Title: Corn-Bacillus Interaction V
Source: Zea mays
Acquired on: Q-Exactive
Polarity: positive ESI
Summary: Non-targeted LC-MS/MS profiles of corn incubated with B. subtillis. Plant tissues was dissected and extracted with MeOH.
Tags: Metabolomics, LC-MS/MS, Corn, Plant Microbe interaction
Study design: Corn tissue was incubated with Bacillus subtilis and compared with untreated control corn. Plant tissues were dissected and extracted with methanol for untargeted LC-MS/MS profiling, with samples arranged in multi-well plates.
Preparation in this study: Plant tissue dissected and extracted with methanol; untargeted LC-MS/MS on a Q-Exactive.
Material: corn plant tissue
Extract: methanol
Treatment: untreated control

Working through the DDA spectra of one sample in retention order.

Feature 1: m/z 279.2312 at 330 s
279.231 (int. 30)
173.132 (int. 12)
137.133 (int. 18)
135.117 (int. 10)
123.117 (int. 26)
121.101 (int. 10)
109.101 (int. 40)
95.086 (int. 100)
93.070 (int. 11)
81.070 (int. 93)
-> [M+H]+ of FA 18:3, C18H30O2; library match, given at the level the spectrum supports. The chain is known only by its carbons and double bonds. Compound class: fatty acid.
Peaks: 81.070 = C6H9+; 93.070 = C7H9+; 95.086 = C7H11+; 109.101 = C8H13+; 121.101 = C9H13+; 123.117 = C9H15+; 135.117 = C10H15+; 137.133 = C10H17+; 279.231 = C18H31O2+ precursor

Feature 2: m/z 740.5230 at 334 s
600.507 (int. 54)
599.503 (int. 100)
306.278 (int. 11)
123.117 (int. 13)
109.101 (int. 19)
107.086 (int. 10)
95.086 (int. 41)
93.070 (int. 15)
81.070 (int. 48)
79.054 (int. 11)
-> Lipid: PE 36:4 (C41H74NO8P, [M+H]+).
Peaks: 79.054 = C6H7+; 81.070 = C6H9+; 93.070 = C7H9+; 95.086 = C7H11+; 107.086 = C8H11+; 109.101 = C8H13+; 123.117 = C9H15+; 306.278 = C20H36NO+; 599.503 = C39H67O4+

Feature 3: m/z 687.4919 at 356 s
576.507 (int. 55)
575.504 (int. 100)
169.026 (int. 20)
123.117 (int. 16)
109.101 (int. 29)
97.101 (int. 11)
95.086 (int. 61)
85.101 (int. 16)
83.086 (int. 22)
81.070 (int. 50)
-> The ion is C38H72O8P+. This ion alone may not settle the call. Confidence 0.91.
Peaks: 81.070 = C6H9+; 83.086 = C6H11+; 85.101 = C6H13+; 95.086 = C7H11+; 97.101 = C7H13+; 109.101 = C8H13+; 123.117 = C9H15+; 169.026 = C4H10O5P+; 575.504 = C37H67O4+

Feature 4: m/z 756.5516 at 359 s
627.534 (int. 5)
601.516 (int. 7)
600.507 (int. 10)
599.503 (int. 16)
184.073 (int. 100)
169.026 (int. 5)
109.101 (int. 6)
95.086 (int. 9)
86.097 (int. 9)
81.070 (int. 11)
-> Lipid: PC 34:3 (C42H78NO8P, [M+H]+). Sum composition; the individual chains are not resolved.
Peaks: 81.070 = C6H9+; 86.097 = C5H12N+; 95.086 = C7H11+; 109.101 = C8H13+; 169.026 = C4H10O5P+; 184.073 = C5H15NO4P+; 599.503 = C39H67O4+; 601.516 = C39H69O4+; 627.534 = C41H71O4+

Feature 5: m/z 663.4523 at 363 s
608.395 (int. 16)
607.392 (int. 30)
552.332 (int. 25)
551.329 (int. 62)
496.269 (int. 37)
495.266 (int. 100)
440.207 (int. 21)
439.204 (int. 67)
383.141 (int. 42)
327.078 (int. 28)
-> Neutral formula C42H63O4P ([M+H]+); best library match Tris(2,4-di-tert-butylphenyl)phosphate, SMILES CC(C)(C)c1ccc(OP(=O)(Oc2ccc(C(C)(C)C)cc2C(C)(C)C)Oc2ccc(C(C)(C)C)cc2C(C)(C)C)c(C(C)(C)C)c1. A positional isomer or stereoisomer could give the same spectrum. Compound class: Organic acids and derivatives / Organic phosphoric acids and derivatives.
Peaks: 327.078 = C18H16O4P+; 383.141 = C22H24O4P+; 439.204 = C26H32O4P+; 495.266 = C30H40O4P+; 551.329 = C34H48O4P+; 607.392 = C38H56O4P+; 608.395 = C38H57O4P+•

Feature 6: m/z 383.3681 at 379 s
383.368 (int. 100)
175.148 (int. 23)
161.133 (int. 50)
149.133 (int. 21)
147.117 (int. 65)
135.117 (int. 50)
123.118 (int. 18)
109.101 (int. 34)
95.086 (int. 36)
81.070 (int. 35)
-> The ion is C28H47+. Class: Steroids and steroid derivatives. Confidence 1.00.
Peaks: 81.070 = C6H9+; 95.086 = C7H11+; 109.101 = C8H13+; 135.117 = C10H15+; 147.117 = C11H15+; 149.133 = C11H17+; 161.133 = C12H17+; 175.148 = C13H19+; 383.368 = C28H47+ precursor
Possible structures (probability): Campesterol, CC(C)C(C)CCC(C)C1CCC2C3CC=C4CC(O)CCC4(C)C3CCC12C as [M+H-H2O]+, p=0.26; 6alpha-hydroxycampestanol, CC(C)C(C)CCC(C)C1CCC2C3CC(O)C4CC(O)CCC4(C)C3CCC12C as [M+H-2H2O]+, p=0.04; something else, p=0.70

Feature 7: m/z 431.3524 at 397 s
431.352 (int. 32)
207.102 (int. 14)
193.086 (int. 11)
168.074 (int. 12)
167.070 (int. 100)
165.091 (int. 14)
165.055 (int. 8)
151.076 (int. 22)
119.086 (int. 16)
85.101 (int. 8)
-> The ion is C28H47O3+. Confidence 0.93.
Peaks: 85.101 = C6H13+; 119.086 = C9H11+; 151.076 = C9H11O2+; 165.055 = C9H9O3+; 165.091 = C10H13O2+; 167.070 = C9H11O3+; 193.086 = C11H13O3+; 207.102 = C12H15O3+; 431.352 = C28H47O3+ precursor

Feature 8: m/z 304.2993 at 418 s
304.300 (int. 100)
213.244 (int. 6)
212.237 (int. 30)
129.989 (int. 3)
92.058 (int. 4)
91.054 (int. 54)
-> [M]+ of C21H38N: Benzododecinium, CCCCCCCCCCCC[N+](C)(C)Cc1ccccc1, or an isomer much like it. Class: Benzene and substituted derivatives. Confidence 0.95.
Peaks: 91.054 = C7H7+; 212.237 = C14H30N+; 304.300 = C21H38N+ precursor
Possible structures for C21H38N [M]+ (probability): Benzododecinium, CCCCCCCCCCCC[N+](C)(C)Cc1ccccc1, p=0.95; something else, p=0.05
